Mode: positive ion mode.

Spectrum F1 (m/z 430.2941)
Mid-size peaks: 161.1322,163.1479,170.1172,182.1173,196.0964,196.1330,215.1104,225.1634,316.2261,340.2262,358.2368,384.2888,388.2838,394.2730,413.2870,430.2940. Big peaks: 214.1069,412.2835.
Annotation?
Level 2: C26H39NO4 | [M+H]+ | C1(C(=O)c2c(O)c(C(C)CC)n(C)c2O)C2C(C)CC(C)CC2C=CC1C1(C)OC1C. It comes off at 7.4 min.
Peak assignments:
- 161.1322 = C12H17+
- 163.1479 = C12H19+
- 170.1172 = C9H16NO2+ (*c1c(O)c(C(C)CC)n(C)c1O)
- 182.1173 = C10H16NO2+
- 196.0964 = C10H14NO3+ (*C(=O)c1c(O)c(C(C)CC)n(C)c1O)
- 196.1330 = C11H18NO2+
- 214.1069 = C10H16NO4+
- 225.1634 = C17H21+
- 316.2261 = C20H30NO2+
- 340.2262 = C22H30NO2+ loss of C4H10O2
- 358.2368 = C22H32NO3+ (*C1C=CC2CC(C)CC(C)C2C1C(=O)c1c(O)c(C(C)CC)n(C)c1O)
- 384.2888 = C25H38NO2+ loss of CH2O2
- 388.2838 = C24H38NO3+ loss of C2H2O
- 394.2730 = C26H36NO2+ loss of 2 H2O
- 412.2835 = C26H38NO3+ loss of H2O
- 430.2940 = C26H40NO4+ (precursor)

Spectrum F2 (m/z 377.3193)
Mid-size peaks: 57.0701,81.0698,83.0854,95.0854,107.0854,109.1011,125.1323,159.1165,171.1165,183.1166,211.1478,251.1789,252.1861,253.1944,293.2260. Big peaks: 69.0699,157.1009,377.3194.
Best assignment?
The ion is C28H41+. Confidence 0.99. It comes off at 7.5 min.
Peak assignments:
- 57.0701 = C4H9+
- 69.0699 = C5H9+
- 81.0698 = C6H9+
- 83.0854 = C6H11+
- 95.0854 = C7H11+
- 107.0854 = C8H11+
- 109.1011 = C8H13+
- 125.1323 = C9H17+
- 157.1009 = C12H13+
- 159.1165 = C12H15+
- 171.1165 = C13H15+
- 183.1166 = C14H15+
- 211.1478 = C16H19+
- 251.1789 = C19H23+
- 252.1861 = C19H24+•
- 253.1944 = C19H25+
- 293.2260 = C22H29+ loss of C6H12
- 377.3194 = C28H41+ (precursor)

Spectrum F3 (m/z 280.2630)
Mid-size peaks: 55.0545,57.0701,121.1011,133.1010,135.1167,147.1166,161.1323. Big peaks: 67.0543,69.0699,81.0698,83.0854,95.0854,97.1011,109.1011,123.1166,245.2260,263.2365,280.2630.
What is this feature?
The ion is C18H34NO+. Likely class: Fatty Acyls. Confidence 1.00. It comes off at 7.5 min.
Peak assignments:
- 55.0545 = C4H7+
- 57.0701 = C4H9+
- 67.0543 = C5H7+
- 69.0699 = C5H9+
- 81.0698 = C6H9+
- 83.0854 = C6H11+
- 95.0854 = C7H11+
- 97.1011 = C7H13+
- 109.1011 = C8H13+
- 123.1166 = C9H15+
- 133.1010 = C10H13+
- 135.1167 = C10H15+
- 147.1166 = C11H15+
- 245.2260 = C18H29+ loss of H2O + NH3
- 263.2365 = C18H31O+ loss of NH3
- 280.2630 = C18H34NO+ (precursor)

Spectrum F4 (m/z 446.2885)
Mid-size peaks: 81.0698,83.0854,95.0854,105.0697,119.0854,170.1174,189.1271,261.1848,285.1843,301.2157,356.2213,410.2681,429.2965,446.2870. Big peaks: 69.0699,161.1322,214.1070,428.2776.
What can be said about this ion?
Ion C26H40NO5+, likely [M+H]+ of C26H39NO5; structure open. Confidence 0.91. It comes off at 7.5 min.
Peak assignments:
- 69.0699 = C5H9+
- 81.0698 = C6H9+
- 83.0854 = C6H11+
- 95.0854 = C7H11+
- 105.0697 = C8H9+
- 119.0854 = C9H11+
- 161.1322 = C12H17+
- 170.1174 = C9H16NO2+
- 189.1271 = C13H17O+
- 214.1070 = C10H16NO4+
- 261.1848 = C17H25O2+
- 285.1843 = C19H25O2+
- 301.2157 = C20H29O2+
- 356.2213 = C22H30NO3+ loss of C4H10O2
- 410.2681 = C26H36NO3+ loss of 2 H2O
- 428.2776 = C26H38NO4+ loss of H2O
- 446.2870 = C26H40NO5+ (precursor)

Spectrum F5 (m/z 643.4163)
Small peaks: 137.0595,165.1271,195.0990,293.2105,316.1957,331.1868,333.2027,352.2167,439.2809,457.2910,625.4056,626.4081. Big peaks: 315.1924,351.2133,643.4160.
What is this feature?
Ion C36H60NaO8+, likely [M+Na]+ of C36H60O8; structure open. Confidence 0.81. It comes off at 7.5 min.
Peak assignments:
- 137.0595 = C8H9O2+
- 293.2105 = C18H29O3+
- 315.1924 = C18H28NaO3+
- 333.2027 = C18H30NaO4+
- 351.2133 = C18H32NaO5+
- 457.2910 = C26H42NaO5+
- 625.4056 = C36H58NaO7+ loss of H2O
- 643.4160 = C36H60NaO8+ (precursor)

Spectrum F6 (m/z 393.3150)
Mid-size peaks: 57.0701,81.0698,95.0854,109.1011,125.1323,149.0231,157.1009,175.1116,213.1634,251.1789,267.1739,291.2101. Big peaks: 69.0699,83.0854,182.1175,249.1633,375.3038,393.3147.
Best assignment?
The ion is C28H41O+. Likely class: Steroids and steroid derivatives. Confidence 0.96. It comes off at 7.5 min.
Peak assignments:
- 57.0701 = C4H9+
- 69.0699 = C5H9+
- 81.0698 = C6H9+
- 83.0854 = C6H11+
- 95.0854 = C7H11+
- 109.1011 = C8H13+
- 125.1323 = C9H17+
- 157.1009 = C12H13+
- 175.1116 = C12H15O+
- 213.1634 = C16H21+
- 249.1633 = C19H21+
- 251.1789 = C19H23+
- 267.1739 = C19H23O+
- 291.2101 = C22H27+
- 375.3038 = C28H39+ loss of H2O
- 393.3147 = C28H41O+ (precursor)

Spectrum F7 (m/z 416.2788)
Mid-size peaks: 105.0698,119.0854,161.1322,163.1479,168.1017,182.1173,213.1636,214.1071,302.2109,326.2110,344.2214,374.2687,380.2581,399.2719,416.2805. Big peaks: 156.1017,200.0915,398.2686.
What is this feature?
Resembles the [M+H]+ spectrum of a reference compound (CCC(C)c1c(O)c(C(=O)C2C3C(C)CC(C)CC3C=CC2C2(C)OC2C)c(O)n1C, m/z 430.2952); the precursor differs by -CH2. Ion C25H38NO4+, neutral C25H37NO4. Likely change: one CH2 fewer (demethylated form or lower homolog). The link is tentative. It comes off at 7.5 min.
Peak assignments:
- 105.0698 = C8H9+
- 119.0854 = C9H11+
- 156.1017 = C8H14NO2+
- 161.1322 = C12H17+
- 163.1479 = C12H19+
- 168.1017 = C9H14NO2+
- 182.1173 = C10H16NO2+
- 200.0915 = C9H14NO4+
- 213.1636 = C16H21+
- 214.1071 = C10H16NO4+
- 302.2109 = C19H28NO2+
- 326.2110 = C21H28NO2+ loss of C4H10O2
- 344.2214 = C21H30NO3+ loss of C4H8O
- 374.2687 = C23H36NO3+ loss of C2H2O
- 380.2581 = C25H34NO2+ loss of 2 H2O
- 398.2686 = C25H36NO3+ loss of H2O
- 416.2805 = C25H38NO4+ (precursor)

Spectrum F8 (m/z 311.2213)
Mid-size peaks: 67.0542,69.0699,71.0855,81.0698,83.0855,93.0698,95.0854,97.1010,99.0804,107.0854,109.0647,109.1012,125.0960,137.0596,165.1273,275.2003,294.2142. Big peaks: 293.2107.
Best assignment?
The ion is C18H31O4+. Confidence 1.00. It comes off at 7.5 min.
Peak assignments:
- 67.0542 = C5H7+
- 69.0699 = C5H9+
- 71.0855 = C5H11+
- 81.0698 = C6H9+
- 83.0855 = C6H11+
- 93.0698 = C7H9+
- 95.0854 = C7H11+
- 97.1010 = C7H13+
- 99.0804 = C6H11O+
- 107.0854 = C8H11+
- 109.0647 = C7H9O+
- 109.1012 = C8H13+
- 125.0960 = C8H13O+
- 137.0596 = C8H9O2+
- 165.1273 = C11H17O+
- 275.2003 = C18H27O2+ loss of 2 H2O
- 293.2107 = C18H29O3+ loss of H2O

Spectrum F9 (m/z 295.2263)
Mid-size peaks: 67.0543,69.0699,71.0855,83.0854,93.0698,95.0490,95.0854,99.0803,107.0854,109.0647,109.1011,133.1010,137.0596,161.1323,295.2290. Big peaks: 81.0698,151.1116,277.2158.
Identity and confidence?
The ion is C18H31O3+. Likely class: Fatty Acyls. Confidence 1.00. It comes off at 7.6 min.
Peak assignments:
- 67.0543 = C5H7+
- 69.0699 = C5H9+
- 71.0855 = C5H11+
- 81.0698 = C6H9+
- 83.0854 = C6H11+
- 93.0698 = C7H9+
- 95.0490 = C6H7O+
- 95.0854 = C7H11+
- 99.0803 = C6H11O+
- 107.0854 = C8H11+
- 109.0647 = C7H9O+
- 109.1011 = C8H13+
- 133.1010 = C10H13+
- 137.0596 = C8H9O2+
- 151.1116 = C10H15O+
- 161.1323 = C12H17+
- 277.2158 = C18H29O2+ loss of H2O
- 295.2290 = C18H31O3+ (precursor)

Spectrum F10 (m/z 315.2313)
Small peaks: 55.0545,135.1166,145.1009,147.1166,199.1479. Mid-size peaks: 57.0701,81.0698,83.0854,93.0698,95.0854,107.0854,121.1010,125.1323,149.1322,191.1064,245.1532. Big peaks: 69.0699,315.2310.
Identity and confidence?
The ion is C21H31O2+. Confidence 1.00. It comes off at 7.6 min.
Peak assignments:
- 57.0701 = C4H9+
- 69.0699 = C5H9+
- 81.0698 = C6H9+
- 83.0854 = C6H11+
- 93.0698 = C7H9+
- 95.0854 = C7H11+
- 107.0854 = C8H11+
- 125.1323 = C9H17+
- 147.1166 = C11H15+
- 149.1322 = C11H17+
- 191.1064 = C12H15O2+
- 199.1479 = C15H19+
- 245.1532 = C16H21O2+ loss of C5H10
- 315.2310 = C21H31O2+ (precursor)

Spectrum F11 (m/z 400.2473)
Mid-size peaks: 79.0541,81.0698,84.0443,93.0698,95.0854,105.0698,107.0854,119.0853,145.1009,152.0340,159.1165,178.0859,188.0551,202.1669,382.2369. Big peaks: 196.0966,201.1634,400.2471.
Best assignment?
Altersetin, C24H33NO4, [M+H]+, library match (level 2). SMILES CC=CC=CC1C=CC2CC(C)CCC2C1(C)C(O)=C1C(=O)C(C(C)O)N=C1O The spectrum does not separate it from CC=CC=CC1C=CC2CC(C)CCC2C1(C)C(=O)c1c(O)[nH]c(C(C)O)c1O. Class: Organoheterocyclic compounds > Pyrrolines. It comes off at 7.6 min.
Peak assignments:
- 79.0541 = C6H7+
- 81.0698 = C6H9+
- 84.0443 = C4H6NO+
- 93.0698 = C7H9+
- 95.0854 = C7H11+
- 105.0698 = C8H9+
- 107.0854 = C8H11+
- 119.0853 = C9H11+
- 145.1009 = C11H13+
- 152.0340 = C7H6NO3+
- 159.1165 = C12H15+
- 178.0859 = C10H12NO2+
- 196.0966 = C10H14NO3+
- 201.1634 = C15H21+
- 382.2369 = C24H32NO3+ loss of H2O
- 400.2471 = C24H34NO4+ (precursor)

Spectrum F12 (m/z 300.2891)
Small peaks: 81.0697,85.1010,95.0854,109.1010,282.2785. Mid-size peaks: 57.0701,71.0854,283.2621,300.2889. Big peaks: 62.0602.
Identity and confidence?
C18H37NO2, seen as [M+H]+. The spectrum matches Palmitoylethanolamide, CCCCCCCCCCCCCCCC(=O)NCCO (MSI level 2). In shorthand, NAE 16:0. Chain, branch and double-bond positions are not determined. (Organic acids and derivatives > Carboximidic acids and derivatives). It comes off at 7.6 min.
Peak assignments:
- 57.0701 = C4H9+
- 62.0602 = C2H8NO+
- 71.0854 = C5H11+
- 81.0697 = C6H9+
- 85.1010 = C6H13+
- 95.0854 = C7H11+
- 109.1010 = C8H13+
- 282.2785 = C18H36NO+ loss of H2O
- 283.2621 = C18H35O2+ loss of NH3
- 300.2889 = C18H38NO2+ (precursor)

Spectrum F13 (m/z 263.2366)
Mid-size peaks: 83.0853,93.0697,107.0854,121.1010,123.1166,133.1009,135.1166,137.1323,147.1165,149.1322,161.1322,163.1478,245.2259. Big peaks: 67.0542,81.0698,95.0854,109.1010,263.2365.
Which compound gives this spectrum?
The ion is C18H31O+. Likely class: Fatty Acyls. Confidence 1.00. It comes off at 7.6 min.
Peak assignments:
- 67.0542 = C5H7+
- 81.0698 = C6H9+
- 83.0853 = C6H11+
- 93.0697 = C7H9+
- 95.0854 = C7H11+
- 107.0854 = C8H11+
- 109.1010 = C8H13+
- 123.1166 = C9H15+
- 133.1009 = C10H13+
- 135.1166 = C10H15+
- 137.1323 = C10H17+
- 147.1165 = C11H15+
- 149.1322 = C11H17+
- 161.1322 = C12H17+
- 163.1478 = C12H19+
- 245.2259 = C18H29+ loss of H2O
- 263.2365 = C18H31O+ (precursor)

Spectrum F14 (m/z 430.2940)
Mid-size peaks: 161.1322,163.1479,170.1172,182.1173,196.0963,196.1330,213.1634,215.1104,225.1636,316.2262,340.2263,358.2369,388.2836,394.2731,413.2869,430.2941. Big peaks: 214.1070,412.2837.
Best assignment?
[M+H]+ of C26H39NO4; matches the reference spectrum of CCC(C)c1c(O)c(C(=O)C2C3C(C)CC(C)CC3C=CC2C2(C)OC2C)c(O)n1C. It comes off at 7.6 min.
Peak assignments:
- 161.1322 = C12H17+
- 163.1479 = C12H19+
- 170.1172 = C9H16NO2+ (*c1c(O)c(C(C)CC)n(C)c1O)
- 182.1173 = C10H16NO2+
- 196.0963 = C10H14NO3+ (*C(=O)c1c(O)c(C(C)CC)n(C)c1O)
- 196.1330 = C11H18NO2+
- 213.1634 = C16H21+
- 214.1070 = C10H16NO4+
- 225.1636 = C17H21+
- 316.2262 = C20H30NO2+
- 340.2263 = C22H30NO2+ loss of C4H10O2
- 358.2369 = C22H32NO3+ (*C1C=CC2CC(C)CC(C)C2C1C(=O)c1c(O)c(C(C)CC)n(C)c1O)
- 388.2836 = C24H38NO3+ loss of C2H2O
- 394.2731 = C26H36NO2+ loss of 2 H2O
- 412.2837 = C26H38NO3+ loss of H2O
- 430.2941 = C26H40NO4+ (precursor)

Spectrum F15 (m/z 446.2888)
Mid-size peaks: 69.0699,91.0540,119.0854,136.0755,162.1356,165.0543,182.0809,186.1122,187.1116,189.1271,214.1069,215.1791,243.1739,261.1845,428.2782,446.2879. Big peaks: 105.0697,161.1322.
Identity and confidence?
The ion is C26H40NO5+. Confidence 0.99. It comes off at 7.7 min.
Peak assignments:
- 69.0699 = C5H9+
- 91.0540 = C7H7+
- 105.0697 = C8H9+
- 119.0854 = C9H11+
- 136.0755 = C8H10NO+
- 161.1322 = C12H17+
- 165.0543 = C9H9O3+
- 182.0809 = C9H12NO3+
- 186.1122 = C9H16NO3+
- 187.1116 = C13H15O+
- 189.1271 = C13H17O+
- 214.1069 = C10H16NO4+
- 215.1791 = C16H23+
- 243.1739 = C17H23O+
- 261.1845 = C17H25O2+
- 428.2782 = C26H38NO4+ loss of H2O
- 446.2879 = C26H40NO5+ (precursor)

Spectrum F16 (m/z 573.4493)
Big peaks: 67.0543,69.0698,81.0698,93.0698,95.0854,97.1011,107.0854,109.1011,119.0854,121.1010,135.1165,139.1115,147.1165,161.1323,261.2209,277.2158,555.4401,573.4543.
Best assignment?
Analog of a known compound (CC(=O)OC(C)(C)C1CCC(C)(C2CCC3(C)C2CCC2C4(C)CCC(O)C(C)(C)C4CCC23C)O1); mass difference +70.0419, +C4H6O. Ion C36H61O5+, neutral C36H60O5. Treat the relationship as a lead only. It comes off at 7.7 min.
Peak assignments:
- 67.0543 = C5H7+
- 69.0698 = C5H9+
- 81.0698 = C6H9+
- 93.0698 = C7H9+
- 95.0854 = C7H11+
- 97.1011 = C7H13+
- 107.0854 = C8H11+
- 109.1011 = C8H13+
- 119.0854 = C9H11+
- 135.1165 = C10H15+
- 139.1115 = C9H15O+
- 147.1165 = C11H15+
- 161.1323 = C12H17+
- 261.2209 = C18H29O+
- 277.2158 = C18H29O2+
- 555.4401 = C36H59O4+ loss of H2O
- 573.4543 = C36H61O5+ (precursor)

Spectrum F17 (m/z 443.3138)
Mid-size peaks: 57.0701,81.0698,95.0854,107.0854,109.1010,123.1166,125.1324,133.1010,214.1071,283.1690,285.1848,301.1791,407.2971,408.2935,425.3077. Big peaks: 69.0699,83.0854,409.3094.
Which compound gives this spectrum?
Ion C28H43O4+, likely [M+H]+ of C28H42O4; structure open. Confidence 0.91. It comes off at 7.7 min.
Peak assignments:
- 57.0701 = C4H9+
- 69.0699 = C5H9+
- 81.0698 = C6H9+
- 83.0854 = C6H11+
- 95.0854 = C7H11+
- 107.0854 = C8H11+
- 109.1010 = C8H13+
- 123.1166 = C9H15+
- 125.1324 = C9H17+
- 133.1010 = C10H13+
- 283.1690 = C19H23O2+
- 285.1848 = C19H25O2+
- 301.1791 = C19H25O3+

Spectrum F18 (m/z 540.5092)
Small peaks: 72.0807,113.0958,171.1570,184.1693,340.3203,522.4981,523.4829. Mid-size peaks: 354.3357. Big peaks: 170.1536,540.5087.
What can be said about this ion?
Best ion formula, uncertain: C32H66N3O3+. Confidence 0.61. It comes off at 7.7 min.
Peak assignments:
- 113.0958 = C7H13O+
- 170.1536 = C10H20NO+
- 354.3357 = C22H44NO2+
- 540.5087 = C32H66N3O3+ (precursor)

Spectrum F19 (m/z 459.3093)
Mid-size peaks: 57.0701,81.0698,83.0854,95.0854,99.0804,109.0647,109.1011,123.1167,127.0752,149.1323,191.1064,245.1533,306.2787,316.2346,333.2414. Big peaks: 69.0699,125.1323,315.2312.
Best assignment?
The ion is C28H43O5+. Likely class: Prenol lipids. Confidence 0.98. It comes off at 7.7 min.
Peak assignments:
- 57.0701 = C4H9+
- 69.0699 = C5H9+
- 81.0698 = C6H9+
- 83.0854 = C6H11+
- 95.0854 = C7H11+
- 99.0804 = C6H11O+
- 109.0647 = C7H9O+
- 109.1011 = C8H13+
- 123.1167 = C9H15+
- 125.1323 = C9H17+
- 127.0752 = C7H11O2+
- 149.1323 = C11H17+
- 191.1064 = C12H15O2+
- 245.1533 = C16H21O2+
- 315.2312 = C21H31O2+
- 333.2414 = C21H33O3+

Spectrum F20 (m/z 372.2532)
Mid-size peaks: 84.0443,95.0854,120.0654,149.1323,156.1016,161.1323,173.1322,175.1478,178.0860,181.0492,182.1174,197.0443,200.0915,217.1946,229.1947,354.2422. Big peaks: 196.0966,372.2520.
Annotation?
Ion C23H34NO3+, likely [M+H]+ of C23H33NO3; structure open. Confidence 0.92. It comes off at 7.7 min.
Peak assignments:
- 84.0443 = C4H6NO+
- 95.0854 = C7H11+
- 120.0654 = C4H10NO3+
- 149.1323 = C11H17+
- 156.1016 = C8H14NO2+
- 161.1323 = C12H17+
- 173.1322 = C13H17+
- 175.1478 = C13H19+
- 178.0860 = C10H12NO2+
- 182.1174 = C10H16NO2+
- 196.0966 = C10H14NO3+
- 217.1946 = C16H25+
- 229.1947 = C17H25+
- 354.2422 = C23H32NO2+ loss of H2O
- 372.2520 = C23H34NO3+ (precursor)

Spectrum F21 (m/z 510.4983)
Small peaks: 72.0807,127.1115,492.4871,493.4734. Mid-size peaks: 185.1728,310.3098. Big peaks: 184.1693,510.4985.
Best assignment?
Ion C31H64N3O2+, likely [M+H]+ of C31H63N3O2; structure open. Likely class: Fatty Acyls. Confidence 0.98. It comes off at 7.7 min.
Structure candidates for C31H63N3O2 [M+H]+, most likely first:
- CCCCCCCCCCCCCCCC(=O)NCCCCNCCCNC(=O)CCCCCCC (in silico) (20%)
- none of these (80%)
Peak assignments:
- 127.1115 = C8H15O+
- 184.1693 = C11H22NO+
- 310.3098 = C20H40NO+
- 510.4985 = C31H64N3O2+ (precursor)

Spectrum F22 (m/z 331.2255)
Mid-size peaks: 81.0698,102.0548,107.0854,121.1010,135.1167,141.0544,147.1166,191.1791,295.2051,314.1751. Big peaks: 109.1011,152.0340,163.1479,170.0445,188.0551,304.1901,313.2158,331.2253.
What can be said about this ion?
The ion is C21H31O3+. Confidence 0.97. It comes off at 7.7 min.
Peak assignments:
- 81.0698 = C6H9+
- 107.0854 = C8H11+
- 109.1011 = C8H13+
- 135.1167 = C10H15+
- 141.0544 = C7H9O3+
- 147.1166 = C11H15+
- 163.1479 = C12H19+
- 191.1791 = C14H23+
- 295.2051 = C21H27O+ loss of 2 H2O
- 313.2158 = C21H29O2+ loss of H2O
- 331.2253 = C21H31O3+ (precursor)

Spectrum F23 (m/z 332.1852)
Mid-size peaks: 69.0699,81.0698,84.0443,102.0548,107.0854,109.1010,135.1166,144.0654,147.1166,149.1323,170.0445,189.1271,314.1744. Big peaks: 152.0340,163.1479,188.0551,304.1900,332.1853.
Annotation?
The ion is C19H26NO4+. Confidence 1.00. It comes off at 7.8 min.
Peak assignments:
- 69.0699 = C5H9+
- 81.0698 = C6H9+
- 84.0443 = C4H6NO+
- 102.0548 = C4H8NO2+
- 107.0854 = C8H11+
- 109.1010 = C8H13+
- 135.1166 = C10H15+
- 144.0654 = C6H10NO3+
- 147.1166 = C11H15+
- 149.1323 = C11H17+
- 152.0340 = C7H6NO3+
- 163.1479 = C12H19+
- 170.0445 = C7H8NO4+
- 189.1271 = C13H17O+
- 304.1900 = C18H26NO3+ loss of CO
- 314.1744 = C19H24NO3+ loss of H2O
- 332.1853 = C19H26NO4+ (precursor)

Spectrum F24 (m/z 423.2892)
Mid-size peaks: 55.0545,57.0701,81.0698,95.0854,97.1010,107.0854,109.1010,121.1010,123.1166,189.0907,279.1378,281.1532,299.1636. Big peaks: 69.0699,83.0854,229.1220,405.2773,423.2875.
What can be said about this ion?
The ion is C28H39O3+. Confidence 1.00. It comes off at 7.8 min.
Peak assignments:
- 55.0545 = C4H7+
- 57.0701 = C4H9+
- 69.0699 = C5H9+
- 81.0698 = C6H9+
- 83.0854 = C6H11+
- 95.0854 = C7H11+
- 97.1010 = C7H13+
- 107.0854 = C8H11+
- 109.1010 = C8H13+
- 123.1166 = C9H15+
- 189.0907 = C12H13O2+
- 229.1220 = C15H17O2+
- 279.1378 = C19H19O2+
- 281.1532 = C19H21O2+
- 299.1636 = C19H23O3+
- 405.2773 = C28H37O2+ loss of H2O
- 423.2875 = C28H39O3+ (precursor)

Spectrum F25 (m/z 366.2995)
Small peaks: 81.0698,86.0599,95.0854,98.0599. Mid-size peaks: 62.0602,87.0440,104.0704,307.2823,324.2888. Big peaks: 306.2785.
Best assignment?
Ion C22H40NO3+, likely [M+H]+ of C22H39NO3; structure open. Likely class: Fatty Acyls. Confidence 0.84. It comes off at 7.8 min.
Structure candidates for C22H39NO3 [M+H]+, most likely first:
- CCCCCC=CCC=CCCCCCCCC(=O)NCCOC(C)=O (in silico) (22%)
- none of these (78%)
Peak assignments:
- 62.0602 = C2H8NO+
- 87.0440 = C4H7O2+
- 104.0704 = C4H10NO2+
- 306.2785 = C20H36NO+ loss of C2H4O2
- 324.2888 = C20H38NO2+ loss of C2H2O

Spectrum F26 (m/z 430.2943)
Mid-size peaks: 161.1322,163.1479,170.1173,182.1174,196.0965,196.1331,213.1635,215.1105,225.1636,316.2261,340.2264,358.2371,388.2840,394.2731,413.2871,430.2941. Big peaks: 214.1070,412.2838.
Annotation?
Level 2: C26H39NO4 | [M+H]+ | c1(O)c(C(=O)C2C3C(C)CC(C)CC3C=CC2C2(C)OC2C)c(O)c(C(C)CC)n1C. It comes off at 7.8 min.
Peak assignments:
- 161.1322 = C12H17+
- 163.1479 = C12H19+
- 170.1173 = C9H16NO2+ (*c1c(O)c(C(C)CC)n(C)c1O)
- 182.1174 = C10H16NO2+
- 196.0965 = C10H14NO3+ (*C(=O)c1c(O)c(C(C)CC)n(C)c1O)
- 196.1331 = C11H18NO2+
- 213.1635 = C16H21+
- 214.1070 = C10H16NO4+
- 225.1636 = C17H21+
- 316.2261 = C20H30NO2+
- 340.2264 = C22H30NO2+ loss of C4H10O2
- 358.2371 = C22H32NO3+ (*C1C=CC2CC(C)CC(C)C2C1C(=O)c1c(O)c(C(C)CC)n(C)c1O)
- 388.2840 = C24H38NO3+ loss of C2H2O
- 394.2731 = C26H36NO2+ loss of 2 H2O
- 412.2838 = C26H38NO3+ loss of H2O
- 430.2941 = C26H40NO4+ (precursor)

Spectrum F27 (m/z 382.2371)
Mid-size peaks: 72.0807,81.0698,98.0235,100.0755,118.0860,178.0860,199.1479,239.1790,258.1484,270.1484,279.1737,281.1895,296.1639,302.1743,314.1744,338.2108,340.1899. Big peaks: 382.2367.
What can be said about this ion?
The ion is C24H32NO3+. Confidence 1.00. It comes off at 7.8 min.
Peak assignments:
- 72.0807 = C4H10N+
- 81.0698 = C6H9+
- 98.0235 = C4H4NO2+
- 100.0755 = C5H10NO+
- 118.0860 = C5H12NO2+
- 178.0860 = C10H12NO2+
- 199.1479 = C15H19+
- 239.1790 = C18H23+
- 258.1484 = C16H20NO2+
- 270.1484 = C17H20NO2+
- 279.1737 = C20H23O+
- 281.1895 = C20H25O+
- 296.1639 = C19H22NO2+ loss of C5H10O
- 302.1743 = C18H24NO3+ loss of C6H8
- 314.1744 = C19H24NO3+ loss of C5H8
- 338.2108 = C22H28NO2+ loss of C2H4O
- 340.1899 = C21H26NO3+ loss of C3H6
- 382.2367 = C24H32NO3+ (precursor)

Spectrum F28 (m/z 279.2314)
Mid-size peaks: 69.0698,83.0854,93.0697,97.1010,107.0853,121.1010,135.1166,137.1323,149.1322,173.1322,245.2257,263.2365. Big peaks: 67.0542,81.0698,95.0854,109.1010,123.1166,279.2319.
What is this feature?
The ion is C18H31O2+. Likely class: Fatty Acyls. Confidence 1.00. It comes off at 7.8 min.
Peak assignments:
- 67.0542 = C5H7+
- 69.0698 = C5H9+
- 81.0698 = C6H9+
- 83.0854 = C6H11+
- 93.0697 = C7H9+
- 95.0854 = C7H11+
- 97.1010 = C7H13+
- 107.0853 = C8H11+
- 109.1010 = C8H13+
- 123.1166 = C9H15+
- 135.1166 = C10H15+
- 137.1323 = C10H17+
- 149.1322 = C11H17+
- 279.2319 = C18H31O2+ (precursor)

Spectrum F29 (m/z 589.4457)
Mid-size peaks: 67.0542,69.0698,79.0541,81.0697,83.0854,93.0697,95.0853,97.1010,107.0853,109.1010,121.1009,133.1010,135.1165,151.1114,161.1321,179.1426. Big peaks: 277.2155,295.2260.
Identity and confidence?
The ion is C36H61O6+. Confidence 0.97. It comes off at 7.8 min.
Peak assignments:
- 67.0542 = C5H7+
- 69.0698 = C5H9+
- 79.0541 = C6H7+
- 81.0697 = C6H9+
- 83.0854 = C6H11+
- 93.0697 = C7H9+
- 95.0853 = C7H11+
- 97.1010 = C7H13+
- 107.0853 = C8H11+
- 109.1010 = C8H13+
- 133.1010 = C10H13+
- 135.1165 = C10H15+
- 151.1114 = C10H15O+
- 161.1321 = C12H17+
- 179.1426 = C12H19O+
- 277.2155 = C18H29O2+
- 295.2260 = C18H31O3+

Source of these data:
Organism or sample type: Alternaria
Mass spectrometer: Q Exactive
Sample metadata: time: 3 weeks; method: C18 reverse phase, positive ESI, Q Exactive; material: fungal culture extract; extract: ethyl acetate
Project: Chemical and Genetic Fungal Diversity
